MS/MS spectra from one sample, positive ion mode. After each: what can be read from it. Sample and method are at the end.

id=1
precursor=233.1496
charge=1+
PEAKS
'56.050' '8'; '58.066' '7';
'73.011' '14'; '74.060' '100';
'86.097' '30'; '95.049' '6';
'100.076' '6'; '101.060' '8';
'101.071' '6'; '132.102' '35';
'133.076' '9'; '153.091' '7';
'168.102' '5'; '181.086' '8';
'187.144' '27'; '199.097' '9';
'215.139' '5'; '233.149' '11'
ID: Composition C10H21N2O4+; not identified further. Estimated probability 1.00. RT = 1.5 min.
Assigned peaks: m/z 56.050 C3H6N+ (loss of C7H15NO4) | m/z 58.066 C3H8N+ (loss of C7H13NO4) | m/z 74.060 C3H8NO+ (loss of C7H13NO3) | m/z 86.097 C5H12N+ (loss of C5H9NO4) | m/z 95.049 C6H7O+ (loss of C4H14N2O3) | m/z 100.076 C5H10NO+ (loss of C5H11NO3) | m/z 101.060 C5H9O2+ (loss of C5H12N2O2) | m/z 101.071 C4H9N2O+ (loss of C6H12O3) | m/z 132.102 C6H14NO2+ (loss of C4H7NO2) | m/z 133.076 C8H9N2+ (loss of C2H12O4) | m/z 153.091 C9H13O2+ (loss of CH8N2O2) | m/z 168.102 C9H14NO2+ (loss of CH7NO2) | m/z 187.144 C9H19N2O2+ (loss of CH2O2) | m/z 215.139 C10H19N2O3+ (loss of H2O) | m/z 233.149 precursor

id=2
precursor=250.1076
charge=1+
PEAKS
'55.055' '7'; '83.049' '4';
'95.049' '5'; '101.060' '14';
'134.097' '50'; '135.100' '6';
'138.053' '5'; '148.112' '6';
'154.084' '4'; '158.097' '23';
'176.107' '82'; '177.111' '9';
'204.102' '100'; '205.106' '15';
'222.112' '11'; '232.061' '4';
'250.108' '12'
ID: Composition C13H16NO4+; not identified further. Estimated probability 1.00. RT = 1.3 min.
Assigned peaks: m/z 55.055 C4H7+ (loss of C9H9NO4) | m/z 83.049 C5H7O+ (loss of C8H9NO3) | m/z 95.049 C6H7O+ (loss of C7H9NO3) | m/z 101.060 C5H9O2+ (loss of C8H7NO2) | m/z 134.097 C9H12N+ (loss of C4H4O4) | m/z 148.112 C10H14N+ (loss of C3H2O4) | m/z 158.097 C11H12N+ (loss of C2H4O4) | m/z 176.107 C11H14NO+ (loss of C2H2O3) | m/z 204.102 C12H14NO2+ (loss of CH2O2) | m/z 222.112 C12H16NO3+ (loss of CO) | m/z 250.108 precursor

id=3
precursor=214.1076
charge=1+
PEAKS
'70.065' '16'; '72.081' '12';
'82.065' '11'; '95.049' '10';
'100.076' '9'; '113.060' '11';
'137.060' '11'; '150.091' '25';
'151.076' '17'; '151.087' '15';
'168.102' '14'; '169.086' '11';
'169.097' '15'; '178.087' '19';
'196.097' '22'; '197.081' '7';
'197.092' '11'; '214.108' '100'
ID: C10H16NO4+; most likely C10H15NO4 as [M+H]+. No structure assigned. Estimated probability 0.72. RT = 1.7 min.
Structure candidates for C10H15NO4 [M+H]+, most likely first: 0.05 CC1(C)OC(=O)CC2C(C(=O)O)NCC21 | 0.05 2-amino-5-(3-hydroxy-5-oxocyclopenten-1-yl)pentanoic acid, NC(CCCC1=CC(O)CC1=O)C(=O)O | 0.90 something else
Assigned peaks: m/z 70.065 C4H8N+ (loss of C6H8O4) | m/z 72.081 C4H10N+ (loss of C6H6O4) | m/z 82.065 C5H8N+ (loss of C5H8O4) | m/z 95.049 C6H7O+ (loss of C4H9NO3) | m/z 100.076 C5H10NO+ (loss of C5H6O3) | m/z 113.060 C6H9O2+ (loss of C4H7NO2) | m/z 137.060 C8H9O2+ (loss of C2H7NO2) | m/z 150.091 C9H12NO+ (loss of CH2O2 + H2O) | m/z 151.076 C9H11O2+ (loss of CH5NO2) | m/z 168.102 C9H14NO2+ (loss of CH2O2) | m/z 169.086 C9H13O3+ (loss of CH3NO) | m/z 178.087 C10H12NO2+ (loss of 2 H2O) | m/z 196.097 C10H14NO3+ (loss of H2O) | m/z 197.081 C10H13O4+ (loss of NH3) | m/z 214.108 precursor

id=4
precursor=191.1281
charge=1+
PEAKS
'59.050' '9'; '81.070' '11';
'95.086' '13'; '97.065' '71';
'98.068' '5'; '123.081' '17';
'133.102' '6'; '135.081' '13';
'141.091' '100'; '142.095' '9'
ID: C9H19O4+; most likely C9H18O4 as [M+H]+. No structure assigned. Estimated probability 0.96. RT = 2.2 min.
Structure candidates for C9H18O4 [M+H]+, most likely first: 0.04 2-(methoxymethyl)-4,6-dimethyloxane-3,5-diol, COCC1OC(C)C(O)C(C)C1O | 0.04 methyl (6S)-6,8-dihydroxyoctanoate, COC(=O)CCCCC(O)CCO | 0.04 2-(methoxymethyl)-5,6-dimethyloxane-3,4-diol, COCC1OC(C)C(C)C(O)C1O | 0.88 something else
Assigned peaks: m/z 59.050 C3H7O+ (loss of C6H12O3) | m/z 81.070 C6H9+ (loss of C3H10O4) | m/z 95.086 C7H11+ (loss of C2H8O4) | m/z 97.065 C6H9O+ (loss of C3H10O3) | m/z 123.081 C8H11O+ (loss of CH8O3) | m/z 141.091 C8H13O2+ (loss of CH6O2)

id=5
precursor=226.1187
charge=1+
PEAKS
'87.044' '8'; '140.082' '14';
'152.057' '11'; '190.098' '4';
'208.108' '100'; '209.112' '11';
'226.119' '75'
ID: C10H16N3O3+; most likely C10H15N3O3 as [M+H]+. No structure assigned. Estimated probability 0.97. RT = 1.3 min.
Structure candidates for C10H15N3O3 [M+H]+, most likely first: 0.07 O=C(O)CCCn1nc2n(c1=O)CCCC2 | 0.07 4-[(4-methoxy-6-methylpyrimidin-2-yl)amino]butanoic acid, COc1cc(C)nc(NCCCC(=O)O)n1 | 0.86 something else
Assigned peaks: m/z 87.044 C4H7O2+ (loss of C6H9N3O) | m/z 140.082 C6H10N3O+ (loss of C4H6O2) | m/z 190.098 C10H12N3O+ (loss of 2 H2O) | m/z 208.108 C10H14N3O2+ (loss of H2O) | m/z 226.119 precursor

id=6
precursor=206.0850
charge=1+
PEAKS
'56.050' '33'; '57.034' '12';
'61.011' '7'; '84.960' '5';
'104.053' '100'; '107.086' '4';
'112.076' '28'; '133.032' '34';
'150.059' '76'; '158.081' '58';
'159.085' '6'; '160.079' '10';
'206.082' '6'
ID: [M+H]+ of C8H15NO3S; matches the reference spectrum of CCC(=O)NC(CCSC)C(=O)O. RT = 2.2 min.
Assigned peaks: m/z 56.050 C3H6N+ (loss of C5H10O3S) | m/z 57.034 C3H5O+ (loss of C5H11NO2S) | m/z 61.011 C2H5S+ (loss of C6H11NO3) | m/z 104.053 C4H10NS+ (loss of C4H6O3) | m/z 112.076 C6H10NO+ (loss of C2H6O2S) | m/z 133.032 C5H9O2S+ (piece *C(CCSC)C(=O)O) | m/z 150.059 C5H12NO2S+ (piece *NC(CCSC)C(=O)O) | m/z 158.081 C7H12NO3+ (loss of CH4S) | m/z 160.079 C7H14NOS+ (loss of CH2O2)

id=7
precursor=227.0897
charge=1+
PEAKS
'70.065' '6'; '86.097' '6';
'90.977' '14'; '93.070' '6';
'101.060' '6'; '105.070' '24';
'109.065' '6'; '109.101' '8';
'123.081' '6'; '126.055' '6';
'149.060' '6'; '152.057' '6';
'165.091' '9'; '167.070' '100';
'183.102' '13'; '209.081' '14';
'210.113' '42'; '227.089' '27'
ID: C9H16NaO5+; most likely C9H16O5 as [M+Na]+. No structure assigned. This ion alone may not settle the call. Estimated probability 0.92. RT = 1.8 min.
Assigned peaks: m/z 93.070 C7H9+ (loss of C2H7NaO5) | m/z 101.060 C5H9O2+ (loss of C4H7NaO3) | m/z 105.070 C8H9+ (loss of CH7NaO5) | m/z 109.065 C7H9O+ (loss of C2H7NaO4) | m/z 109.101 C8H13+ (loss of CH3NaO5) | m/z 123.081 C8H11O+ (loss of CH5NaO4) | m/z 149.060 C9H9O2+ (loss of H7NaO3) | m/z 167.070 C9H11O3+ (loss of H5NaO2) | m/z 227.089 precursor

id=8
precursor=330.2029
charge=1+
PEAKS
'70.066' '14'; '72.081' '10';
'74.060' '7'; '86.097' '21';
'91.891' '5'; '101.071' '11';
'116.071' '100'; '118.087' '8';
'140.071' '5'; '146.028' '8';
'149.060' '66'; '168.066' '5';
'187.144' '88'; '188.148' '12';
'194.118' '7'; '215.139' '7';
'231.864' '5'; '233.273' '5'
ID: C15H28N3O5+; most likely C15H27N3O5 as [M+H]+. No structure assigned. Estimated probability 0.98. RT = 1.4 min.
Structure candidates for C15H27N3O5 [M+H]+, most likely first: 0.08 Thr-Ile-Pro, CCC(C)C(NC(=O)C(N)C(C)O)C(=O)N1CCCC1C(=O)O | 0.04 Thr-Leu-Pro, CC(C)CC(NC(=O)C(N)C(C)O)C(=O)N1CCCC1C(=O)O | 0.88 something else
Assigned peaks: m/z 70.066 C4H8N+ | m/z 72.081 C4H10N+ | m/z 74.060 C3H8NO+ | m/z 86.097 C5H12N+ | m/z 101.071 C4H9N2O+ | m/z 116.071 C5H10NO2+ | m/z 118.087 C5H12NO2+ | m/z 140.071 C7H10NO2+ (loss of C8H18N2O3) | m/z 149.060 C9H9O2+ (loss of C6H19N3O3) | m/z 168.066 C8H10NO3+ (loss of C7H18N2O2) | m/z 187.144 C9H19N2O2+ (loss of C6H9NO3) | m/z 194.118 C11H16NO2+ (loss of C4H12N2O3) | m/z 215.139 C10H19N2O3+ (loss of C5H9NO2)

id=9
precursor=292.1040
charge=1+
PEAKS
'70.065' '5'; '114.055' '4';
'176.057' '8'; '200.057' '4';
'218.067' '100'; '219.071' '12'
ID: Ion formula probably C12H14N5O4+. Estimated probability 0.50. RT = 1.7 min.
Assigned peaks: m/z 70.065 C4H8N+ | m/z 114.055 C5H8NO2+ (loss of C7H6N4O2) | m/z 176.057 C7H6N5O+ (loss of C5H8O3) | m/z 200.057 C9H6N5O+ (loss of C3H8O3) | m/z 218.067 C9H8N5O2+ (loss of C3H6O2)

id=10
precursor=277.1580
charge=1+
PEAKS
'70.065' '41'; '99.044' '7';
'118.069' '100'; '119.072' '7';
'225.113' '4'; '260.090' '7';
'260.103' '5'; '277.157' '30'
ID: C12H25N2O3S+; most likely C12H24N2O3S as [M+H]+. No structure assigned. Estimated probability 0.94. RT = 2.2 min.
Assigned peaks: m/z 70.065 C4H8N+ | m/z 99.044 C5H7O2+ (loss of C7H18N2OS) | m/z 118.069 C5H12NS+ (loss of C7H13NO3) | m/z 277.157 precursor

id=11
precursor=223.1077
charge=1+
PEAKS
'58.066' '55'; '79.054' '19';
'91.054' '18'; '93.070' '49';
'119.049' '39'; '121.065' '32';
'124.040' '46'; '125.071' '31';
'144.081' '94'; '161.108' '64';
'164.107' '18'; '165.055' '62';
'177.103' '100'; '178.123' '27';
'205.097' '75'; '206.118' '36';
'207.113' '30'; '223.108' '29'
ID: C11H15N2O3+; most likely C11H14N2O3 as [M+H]+. No structure assigned. Estimated probability 0.84. RT = 2.3 min.
Structure candidates for C11H14N2O3 [M+H]+, most likely first: 0.08 3-methyl-2-(pyridine-2-carbonylamino)butanoic acid, CC(C)C(NC(=O)c1ccccn1)C(=O)O | 0.03 3-methyl-2-[(pyridin-3-yl)formamido]butanoic acid, CC(C)C(NC(=O)c1cccnc1)C(=O)O | 0.89 something else
Assigned peaks: m/z 58.066 C3H8N+ (loss of C8H7NO3) | m/z 79.054 C6H7+ (loss of C5H8N2O3) | m/z 91.054 C7H7+ (loss of C4H8N2O3) | m/z 93.070 C7H9+ (loss of C4H6N2O3) | m/z 119.049 C8H7O+ (loss of C3H8N2O2) | m/z 121.065 C8H9O+ (loss of C3H6N2O2) | m/z 124.040 C6H6NO2+ (loss of C5H9NO) | m/z 125.071 C6H9N2O+ (loss of C5H6O2) | m/z 144.081 C10H10N+ (loss of CH5NO3) | m/z 161.108 C10H13N2+ (loss of CH2O3) | m/z 164.107 C10H14NO+ (loss of CHNO2) | m/z 165.055 C9H9O3+ (loss of C2H6N2) | m/z 177.103 C10H13N2O+ (loss of CH2O2) | m/z 205.097 C11H13N2O2+ (loss of H2O) | m/z 223.108 precursor

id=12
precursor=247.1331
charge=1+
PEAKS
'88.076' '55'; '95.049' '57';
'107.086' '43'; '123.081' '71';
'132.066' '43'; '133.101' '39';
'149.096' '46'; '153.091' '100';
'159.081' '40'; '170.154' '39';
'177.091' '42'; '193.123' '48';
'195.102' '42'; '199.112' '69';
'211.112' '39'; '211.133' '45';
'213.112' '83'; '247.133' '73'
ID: Composition C15H19O3+; not identified further. Estimated probability 1.00. RT = 2.5 min.
Assigned peaks: m/z 95.049 C6H7O+ (loss of C9H12O2) | m/z 107.086 C8H11+ (loss of C7H8O3) | m/z 123.081 C8H11O+ (loss of C7H8O2) | m/z 133.101 C10H13+ (loss of C5H6O3) | m/z 149.096 C10H13O+ (loss of C5H6O2) | m/z 153.091 C9H13O2+ (loss of C6H6O) | m/z 159.081 C11H11O+ (loss of C4H8O2) | m/z 177.091 C11H13O2+ (loss of C4H6O) | m/z 193.123 C12H17O2+ (loss of C3H2O) | m/z 195.102 C11H15O3+ (loss of C4H4) | m/z 199.112 C14H15O+ (loss of CH4O2) | m/z 211.112 C15H15O+ (loss of 2 H2O) | m/z 247.133 precursor

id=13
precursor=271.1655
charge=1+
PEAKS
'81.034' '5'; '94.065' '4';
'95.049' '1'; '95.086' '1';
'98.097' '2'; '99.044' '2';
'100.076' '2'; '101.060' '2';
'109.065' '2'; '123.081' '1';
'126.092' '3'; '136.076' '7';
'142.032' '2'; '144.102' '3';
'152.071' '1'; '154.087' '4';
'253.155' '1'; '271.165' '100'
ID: Ion formula probably C13H23N2O4+. Estimated probability 0.79. RT = 2.1 min.
Assigned peaks: m/z 81.034 C5H5O+ (loss of C8H18N2O3) | m/z 94.065 C6H8N+ (loss of C7H15NO4) | m/z 95.049 C6H7O+ (loss of C7H16N2O3) | m/z 95.086 C7H11+ (loss of C6H12N2O4) | m/z 98.097 C6H12N+ (loss of C7H11NO4) | m/z 99.044 C5H7O2+ (loss of C8H16N2O2) | m/z 100.076 C5H10NO+ (loss of C8H13NO3) | m/z 101.060 C5H9O2+ (loss of C8H14N2O2) | m/z 109.065 C7H9O+ (loss of C6H14N2O3) | m/z 123.081 C8H11O+ (loss of C5H12N2O3) | m/z 126.092 C7H12NO+ (loss of C6H11NO3) | m/z 136.076 C8H10NO+ (loss of C5H13NO3) | m/z 144.102 C7H14NO2+ (loss of C6H9NO2) | m/z 152.071 C8H10NO2+ (loss of C5H13NO2) | m/z 154.087 C8H12NO2+ (loss of C5H11NO2) | m/z 253.155 C13H21N2O3+ (loss of H2O) | m/z 271.165 precursor

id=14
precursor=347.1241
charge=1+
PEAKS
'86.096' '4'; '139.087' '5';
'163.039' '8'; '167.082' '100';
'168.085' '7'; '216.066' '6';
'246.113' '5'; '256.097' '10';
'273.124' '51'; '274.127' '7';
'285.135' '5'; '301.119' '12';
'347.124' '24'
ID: C17H19N2O6+; most likely C17H18N2O6 as [M+H]+. No structure assigned. Estimated probability 0.96. RT = 1.3 min.
Assigned peaks: m/z 86.096 C5H12N+ | m/z 139.087 C7H11N2O+ | m/z 163.039 C9H7O3+ (loss of C8H12N2O3) | m/z 167.082 C8H11N2O2+ (loss of C9H8O4) | m/z 216.066 C12H10NO3+ (loss of C5H9NO3) | m/z 246.113 C14H16NO3+ (loss of C3H3NO3) | m/z 256.097 C15H14NO3+ (loss of C2H5NO3) | m/z 273.124 C15H17N2O3+ (loss of C2H2O3) | m/z 301.119 C16H17N2O4+ (loss of CH2O2) | m/z 347.124 precursor

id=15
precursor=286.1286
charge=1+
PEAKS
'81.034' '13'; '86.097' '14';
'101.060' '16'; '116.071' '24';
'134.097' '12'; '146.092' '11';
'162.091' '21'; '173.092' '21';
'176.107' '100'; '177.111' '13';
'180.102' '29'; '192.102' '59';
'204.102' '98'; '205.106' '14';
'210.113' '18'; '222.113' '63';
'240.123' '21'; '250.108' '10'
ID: C13H20NO6+; most likely C13H19NO6 as [M+H]+. No structure assigned. Estimated probability 0.95. RT = 1.3 min.
Assigned peaks: m/z 81.034 C5H5O+ | m/z 86.097 C5H12N+ | m/z 101.060 C5H9O2+ (loss of C8H11NO4) | m/z 116.071 C5H10NO2+ (loss of C8H10O4) | m/z 134.097 C9H12N+ (loss of C4H8O6) | m/z 162.091 C10H12NO+ (loss of C3H8O5) | m/z 176.107 C11H14NO+ (loss of C2H6O5) | m/z 180.102 C10H14NO2+ (loss of C3H6O4) | m/z 192.102 C11H14NO2+ (loss of C2H6O4) | m/z 204.102 C12H14NO2+ (loss of CH6O4) | m/z 210.113 C11H16NO3+ (loss of C2H4O3) | m/z 222.113 C12H16NO3+ (loss of CH2O2 + H2O) | m/z 240.123 C12H18NO4+ (loss of CH2O2) | m/z 250.108 C13H16NO4+ (loss of 2 H2O)

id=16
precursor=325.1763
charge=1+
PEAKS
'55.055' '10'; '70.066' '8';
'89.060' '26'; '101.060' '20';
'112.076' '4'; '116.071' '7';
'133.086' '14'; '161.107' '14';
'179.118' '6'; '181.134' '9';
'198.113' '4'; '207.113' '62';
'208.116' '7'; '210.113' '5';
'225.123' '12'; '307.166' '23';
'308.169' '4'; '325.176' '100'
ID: C16H25N2O5+; most likely C16H24N2O5 as [M+H]+. No structure assigned. Estimated probability 0.80. RT = 2.3 min.
Assigned peaks: m/z 55.055 C4H7+ | m/z 70.066 C4H8N+ | m/z 89.060 C4H9O2+ | m/z 101.060 C5H9O2+ | m/z 112.076 C6H10NO+ | m/z 116.071 C5H10NO2+ | m/z 133.086 C6H13O3+ (loss of C10H12N2O2) | m/z 161.107 C10H13N2+ (loss of C6H12O5) | m/z 179.118 C10H15N2O+ (loss of C6H10O4) | m/z 181.134 C10H17N2O+ (loss of C6H8O4) | m/z 198.113 C10H16NO3+ (loss of C6H9NO2) | m/z 207.113 C11H15N2O2+ (loss of C5H10O3) | m/z 210.113 C11H16NO3+ (loss of C5H9NO2) | m/z 225.123 C11H17N2O3+ (loss of C5H8O2) | m/z 307.166 C16H23N2O4+ (loss of H2O) | m/z 325.176 precursor

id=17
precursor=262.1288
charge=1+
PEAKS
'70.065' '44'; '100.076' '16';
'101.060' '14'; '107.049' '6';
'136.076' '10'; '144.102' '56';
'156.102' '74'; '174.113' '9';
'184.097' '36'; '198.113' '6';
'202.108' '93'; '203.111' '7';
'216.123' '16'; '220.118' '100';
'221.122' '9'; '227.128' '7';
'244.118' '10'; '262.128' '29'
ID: C11H20NO6+; most likely C11H19NO6 as [M+H]+. No structure assigned. Likely class: Carboxylic acids and derivatives. Estimated probability 0.97. RT = 1.6 min.
Assigned peaks: m/z 70.065 C4H8N+ (loss of C7H12O6) | m/z 100.076 C5H10NO+ (loss of C6H10O5) | m/z 101.060 C5H9O2+ (loss of C6H11NO4) | m/z 107.049 C7H7O+ (loss of C4H13NO5) | m/z 136.076 C8H10NO+ (loss of C3H10O5) | m/z 144.102 C7H14NO2+ (loss of C4H6O4) | m/z 156.102 C8H14NO2+ (loss of C3H6O4) | m/z 174.113 C8H16NO3+ (loss of C3H4O3) | m/z 184.097 C9H14NO3+ (loss of C2H6O3) | m/z 198.113 C10H16NO3+ (loss of CH2O2 + H2O) | m/z 202.108 C9H16NO4+ (loss of C2H4O2) | m/z 216.123 C10H18NO4+ (loss of CH2O2) | m/z 220.118 C9H18NO5+ (loss of C2H2O) | m/z 244.118 C11H18NO5+ (loss of H2O) | m/z 262.128 precursor

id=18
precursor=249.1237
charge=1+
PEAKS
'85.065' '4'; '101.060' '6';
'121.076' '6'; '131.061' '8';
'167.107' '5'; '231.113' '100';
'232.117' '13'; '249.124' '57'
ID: Ion formula probably C13H17N2O3+. Estimated probability 0.81. RT = 1.5 min.
Assigned peaks: m/z 85.065 C5H9O+ (loss of C8H8N2O2) | m/z 101.060 C5H9O2+ (loss of C8H8N2O) | m/z 121.076 C7H9N2+ (loss of C6H8O3) | m/z 131.061 C8H7N2+ (loss of C5H10O3) | m/z 167.107 C10H15O2+ (loss of C3H2N2O) | m/z 231.113 C13H15N2O2+ (loss of H2O) | m/z 249.124 precursor

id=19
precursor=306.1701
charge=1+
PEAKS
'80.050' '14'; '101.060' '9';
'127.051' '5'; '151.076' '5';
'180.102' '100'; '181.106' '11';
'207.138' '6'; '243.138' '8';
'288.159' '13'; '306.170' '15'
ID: Composition C17H24NO4+; not identified further. Estimated probability 0.98. RT = 2.4 min.
Assigned peaks: m/z 80.050 C5H6N+ | m/z 101.060 C5H9O2+ | m/z 151.076 C9H11O2+ (loss of C8H13NO2) | m/z 180.102 C10H14NO2+ (loss of C7H10O2) | m/z 207.138 C13H19O2+ (loss of C4H5NO2) | m/z 243.138 C16H19O2+ (loss of CH5NO2) | m/z 288.159 C17H22NO3+ (loss of H2O) | m/z 306.170 precursor

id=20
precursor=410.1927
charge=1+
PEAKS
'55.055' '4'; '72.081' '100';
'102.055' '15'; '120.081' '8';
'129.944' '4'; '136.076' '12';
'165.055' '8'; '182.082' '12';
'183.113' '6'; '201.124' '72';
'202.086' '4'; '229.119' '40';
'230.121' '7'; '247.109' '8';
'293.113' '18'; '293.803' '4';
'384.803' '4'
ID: C19H28N3O7+; most likely C19H27N3O7 as [M+H]+. No structure assigned. Estimated probability 0.99. RT = 1.7 min.
Structure candidates for C19H27N3O7 [M+H]+, most likely first: 0.44 Val-Glu-Tyr, CC(C)C(N)C(=O)NC(CCC(=O)O)C(=O)NC(Cc1ccc(O)cc1)C(=O)O | 0.05 Glu-Val-Tyr, CC(C)C(NC(=O)C(N)CCC(=O)O)C(=O)NC(Cc1ccc(O)cc1)C(=O)O | 0.51 something else
Assigned peaks: m/z 55.055 C4H7+ | m/z 72.081 C4H10N+ | m/z 102.055 C4H8NO2+ | m/z 120.081 C8H10N+ | m/z 136.076 C8H10NO+ | m/z 165.055 C9H9O3+ | m/z 182.082 C9H12NO3+ | m/z 183.113 C9H15N2O2+ | m/z 201.124 C9H17N2O3+ | m/z 202.086 C12H12NO2+ | m/z 229.119 C10H17N2O4+ (loss of C9H11NO3) | m/z 247.109 C13H15N2O3+ (loss of C6H13NO4) | m/z 293.113 C14H17N2O5+ (loss of C5H11NO2)

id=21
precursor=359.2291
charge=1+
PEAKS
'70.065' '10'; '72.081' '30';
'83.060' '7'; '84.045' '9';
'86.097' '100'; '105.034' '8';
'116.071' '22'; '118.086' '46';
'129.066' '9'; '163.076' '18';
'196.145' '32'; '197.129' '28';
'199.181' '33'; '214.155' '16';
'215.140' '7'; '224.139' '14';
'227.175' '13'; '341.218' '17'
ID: C16H31N4O5+; most likely C16H30N4O5 as [M+H]+. No structure assigned. Estimated probability 0.97. RT = 1.9 min.
Structure candidates for C16H30N4O5 [M+H]+, most likely first: 0.12 Gln-Leu-Val, CC(C)CC(NC(=O)C(N)CCC(N)=O)C(=O)NC(C(=O)O)C(C)C | 0.08 Gln-Ile-Val, CCC(C)C(NC(=O)C(N)CCC(N)=O)C(=O)NC(C(=O)O)C(C)C | 0.80 something else
Assigned peaks: m/z 70.065 C4H8N+ | m/z 72.081 C4H10N+ | m/z 83.060 C4H7N2+ | m/z 84.045 C4H6NO+ | m/z 86.097 C5H12N+ | m/z 105.034 C7H5O+ | m/z 116.071 C5H10NO2+ | m/z 118.086 C5H12NO2+ | m/z 129.066 C5H9N2O2+ | m/z 163.076 C10H11O2+ (loss of C6H20N4O3) | m/z 196.145 C10H18N3O+ (loss of C6H13NO4) | m/z 197.129 C10H17N2O2+ (loss of C6H14N2O3) | m/z 199.181 C11H23N2O+ (loss of C5H8N2O4) | m/z 214.155 C10H20N3O2+ (loss of C6H11NO3) | m/z 215.140 C10H19N2O3+ (loss of C6H12N2O2) | m/z 224.139 C11H18N3O2+ (loss of C5H13NO3) | m/z 227.175 C12H23N2O2+ (loss of C4H8N2O3) | m/z 341.218 C16H29N4O4+ (loss of H2O)

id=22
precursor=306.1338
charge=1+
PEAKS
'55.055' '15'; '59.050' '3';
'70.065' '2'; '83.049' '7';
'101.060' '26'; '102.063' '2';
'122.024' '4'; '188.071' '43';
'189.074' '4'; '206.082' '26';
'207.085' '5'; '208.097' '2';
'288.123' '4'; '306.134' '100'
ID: Ion formula probably C16H20NO5+. Estimated probability 0.74. RT = 1.8 min.
Assigned peaks: m/z 55.055 C4H7+ | m/z 59.050 C3H7O+ | m/z 70.065 C4H8N+ | m/z 83.049 C5H7O+ | m/z 101.060 C5H9O2+ | m/z 122.024 C6H4NO2+ (loss of C10H16O3) | m/z 188.071 C11H10NO2+ (loss of C5H10O3) | m/z 206.082 C11H12NO3+ (loss of C5H8O2) | m/z 208.097 C11H14NO3+ (loss of C5H6O2) | m/z 288.123 C16H18NO4+ (loss of H2O) | m/z 306.134 precursor

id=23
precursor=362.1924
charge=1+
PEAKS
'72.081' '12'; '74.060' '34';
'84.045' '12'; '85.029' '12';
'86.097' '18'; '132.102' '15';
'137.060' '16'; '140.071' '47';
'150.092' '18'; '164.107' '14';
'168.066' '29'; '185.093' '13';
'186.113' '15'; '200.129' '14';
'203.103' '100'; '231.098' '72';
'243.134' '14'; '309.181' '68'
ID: C15H28N3O7+; most likely C15H27N3O7 as [M+H]+. No structure assigned. Estimated probability 0.97. RT = 1.3 min.
Structure candidates for C15H27N3O7 [M+H]+, most likely first: 0.06 Thr-Glu-Leu, CC(C)CC(NC(=O)C(CCC(=O)O)NC(=O)C(N)C(C)O)C(=O)O | 0.05 Thr-Glu-Ile, CCC(C)C(NC(=O)C(CCC(=O)O)NC(=O)C(N)C(C)O)C(=O)O | 0.89 something else
Assigned peaks: m/z 72.081 C4H10N+ | m/z 74.060 C3H8NO+ | m/z 84.045 C4H6NO+ | m/z 85.029 C4H5O2+ | m/z 86.097 C5H12N+ | m/z 132.102 C6H14NO2+ | m/z 137.060 C8H9O2+ | m/z 140.071 C7H10NO2+ | m/z 150.092 C9H12NO+ | m/z 164.107 C10H14NO+ (loss of C5H14N2O6) | m/z 168.066 C8H10NO3+ (loss of C7H18N2O4) | m/z 185.093 C8H13N2O3+ (loss of C7H15NO4) | m/z 186.113 C9H16NO3+ (loss of C6H12N2O4) | m/z 200.129 C10H18NO3+ (loss of C5H10N2O4) | m/z 203.103 C8H15N2O4+ (loss of C7H13NO3) | m/z 231.098 C9H15N2O5+ (loss of C6H13NO2) | m/z 243.134 C11H19N2O4+ (loss of C4H9NO3)

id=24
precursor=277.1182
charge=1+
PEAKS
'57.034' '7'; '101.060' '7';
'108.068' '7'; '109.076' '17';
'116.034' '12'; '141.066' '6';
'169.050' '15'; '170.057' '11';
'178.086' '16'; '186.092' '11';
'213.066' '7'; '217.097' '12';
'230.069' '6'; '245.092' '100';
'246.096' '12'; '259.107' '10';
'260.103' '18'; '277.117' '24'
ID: C14H17N2O4+; most likely C14H16N2O4 as [M+H]+. No structure assigned. Estimated probability 0.96. RT = 1.9 min.
Assigned peaks: m/z 57.034 C3H5O+ | m/z 101.060 C5H9O2+ (loss of C9H8N2O2) | m/z 109.076 C6H9N2+ (loss of C8H8O4) | m/z 116.034 C4H6NO3+ (loss of C10H11NO) | m/z 141.066 C6H9N2O2+ (loss of C8H8O2) | m/z 169.050 C8H9O4+ (loss of C6H8N2) | m/z 170.057 C8H10O4+• | m/z 178.086 C10H12NO2+ (loss of C4H5NO2) | m/z 186.092 C12H12NO+ (loss of C2H5NO3) | m/z 213.066 C12H9N2O2+ (loss of C2H8O2) | m/z 217.097 C12H13N2O2+ (loss of C2H4O2) | m/z 245.092 C13H13N2O3+ (loss of CH4O) | m/z 277.117 precursor

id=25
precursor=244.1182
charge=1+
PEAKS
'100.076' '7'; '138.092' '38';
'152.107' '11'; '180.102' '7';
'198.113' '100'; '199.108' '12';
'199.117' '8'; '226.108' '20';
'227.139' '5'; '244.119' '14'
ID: Composition C11H18NO5+; not identified further. Estimated probability 1.00. RT = 1.3 min.
Assigned peaks: m/z 100.076 C5H10NO+ (loss of C6H8O4) | m/z 138.092 C8H12NO+ (loss of C3H6O4) | m/z 152.107 C9H14NO+ (loss of C2H4O4) | m/z 180.102 C10H14NO2+ (loss of CH2O2 + H2O) | m/z 198.113 C10H16NO3+ (loss of CH2O2) | m/z 226.108 C11H16NO4+ (loss of H2O) | m/z 244.119 precursor

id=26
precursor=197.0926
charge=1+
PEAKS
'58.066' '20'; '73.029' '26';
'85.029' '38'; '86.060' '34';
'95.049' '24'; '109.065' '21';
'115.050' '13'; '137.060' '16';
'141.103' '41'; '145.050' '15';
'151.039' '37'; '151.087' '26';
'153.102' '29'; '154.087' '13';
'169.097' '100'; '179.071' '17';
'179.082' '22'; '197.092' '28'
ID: Level 4: C9H12N2O3 | [M+H]+. RT = 1.8 min.
Assigned peaks: m/z 58.066 C3H8N+ (loss of C6H5NO3) | m/z 73.029 C3H5O2+ (loss of C6H8N2O) | m/z 85.029 C4H5O2+ (loss of C5H8N2O) | m/z 86.060 C4H8NO+ (loss of C5H5NO2) | m/z 95.049 C6H7O+ (loss of C3H6N2O2) | m/z 109.065 C7H9O+ (loss of C2H4N2O2) | m/z 115.050 C4H7N2O2+ (loss of C5H6O) | m/z 137.060 C8H9O2+ (loss of CH4N2O) | m/z 141.103 C7H13N2O+ (loss of C2O2) | m/z 151.039 C8H7O3+ (loss of CH6N2) | m/z 151.087 C8H11N2O+ (loss of CH2O2) | m/z 153.102 C8H13N2O+ (loss of CO2) | m/z 154.087 C8H12NO2+ (loss of HNCO) | m/z 169.097 C8H13N2O2+ (loss of CO) | m/z 179.082 C9H11N2O2+ (loss of H2O) | m/z 197.092 precursor

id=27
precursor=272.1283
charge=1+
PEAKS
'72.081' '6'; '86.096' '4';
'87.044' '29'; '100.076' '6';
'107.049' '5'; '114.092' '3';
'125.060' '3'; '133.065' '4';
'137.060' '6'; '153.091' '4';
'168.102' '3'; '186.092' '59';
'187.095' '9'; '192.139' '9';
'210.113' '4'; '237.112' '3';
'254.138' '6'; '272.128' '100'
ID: Composition C16H18NO3+; not identified further. Estimated probability 0.96. RT = 1.9 min.
Assigned peaks: m/z 72.081 C4H10N+ | m/z 86.096 C5H12N+ (loss of C11H6O3) | m/z 87.044 C4H7O2+ (loss of C12H11NO) | m/z 100.076 C5H10NO+ (loss of C11H8O2) | m/z 107.049 C7H7O+ (loss of C9H11NO2) | m/z 114.092 C6H12NO+ (loss of C10H6O2) | m/z 125.060 C7H9O2+ (loss of C9H9NO) | m/z 133.065 C9H9O+ (loss of C7H9NO2) | m/z 137.060 C8H9O2+ (loss of C8H9NO) | m/z 153.091 C9H13O2+ (loss of C7H5NO) | m/z 168.102 C9H14NO2+ (loss of C7H4O) | m/z 186.092 C12H12NO+ (loss of C4H6O2) | m/z 272.128 precursor

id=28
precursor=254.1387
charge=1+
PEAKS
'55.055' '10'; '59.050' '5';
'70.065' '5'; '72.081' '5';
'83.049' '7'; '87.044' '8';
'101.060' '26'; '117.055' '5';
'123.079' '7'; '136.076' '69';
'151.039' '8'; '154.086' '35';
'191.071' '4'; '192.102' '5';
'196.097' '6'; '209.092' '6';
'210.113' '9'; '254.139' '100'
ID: Composition C13H20NO4+; not identified further. Estimated probability 0.96. RT = 1.7 min.
Assigned peaks: m/z 55.055 C4H7+ (loss of C9H13NO4) | m/z 59.050 C3H7O+ (loss of C10H13NO3) | m/z 70.065 C4H8N+ (loss of C9H12O4) | m/z 72.081 C4H10N+ (loss of C9H10O4) | m/z 83.049 C5H7O+ (loss of C8H13NO3) | m/z 87.044 C4H7O2+ (loss of C9H13NO2) | m/z 101.060 C5H9O2+ (loss of C8H11NO2) | m/z 117.055 C5H9O3+ (loss of C8H11NO) | m/z 136.076 C8H10NO+ (loss of C5H10O3) | m/z 151.039 C8H7O3+ (loss of C5H13NO) | m/z 154.086 C8H12NO2+ (loss of C5H8O2) | m/z 191.071 C11H11O3+ (loss of C2H9NO) | m/z 192.102 C11H14NO2+ (loss of C2H6O2) | m/z 196.097 C10H14NO3+ (loss of C3H6O) | m/z 210.113 C11H16NO3+ (loss of C2H4O) | m/z 254.139 precursor

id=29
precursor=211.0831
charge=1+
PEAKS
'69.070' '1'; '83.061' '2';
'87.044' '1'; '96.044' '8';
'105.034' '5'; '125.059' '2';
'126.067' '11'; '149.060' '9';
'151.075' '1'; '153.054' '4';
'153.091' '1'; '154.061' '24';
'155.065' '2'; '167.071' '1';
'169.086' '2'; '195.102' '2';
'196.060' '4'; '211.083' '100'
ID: C8H11N4O3+; most likely C8H10N4O3 as [M+H]+. No structure assigned. Estimated probability 0.95. RT = 1.5 min.
Structure candidates for C8H10N4O3 [M+H]+, most likely first: 0.41 1,3,7-trimethyluric acid, Cn1c(=O)c2c(nc(O)n2C)n(C)c1=O | 0.12 1,7,9-trimethyl-3H-purine-2,6,8-trione, Cn1c(=O)[nH]c2c(c1=O)n(C)c(=O)n2C | 0.10 1,3,9-trimethyluric acid, Cn1c(=O)c2[nH]c(=O)n(C)c2n(C)c1=O | 0.37 something else
Assigned peaks: m/z 69.070 C5H9+ (loss of C3H2N4O3) | m/z 83.061 C4H7N2+ (loss of C4H4N2O3) | m/z 87.044 C4H7O2+ (loss of C4H4N4O) | m/z 96.044 C5H6NO+ (loss of C3H5N3O2) | m/z 126.067 C5H8N3O+ (loss of C3H3NO2) | m/z 153.054 C6H7N3O2+• | m/z 154.061 C6H8N3O2+ (loss of C2H3NO) | m/z 196.060 C7H8N4O3+• | m/z 211.083 precursor

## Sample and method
Organism or sample type: Homo sapiens
MS platform: Q Exactive
Study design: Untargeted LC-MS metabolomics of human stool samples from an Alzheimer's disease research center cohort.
This injection: material: stool
Study: U19 Stanford ADRC Samples
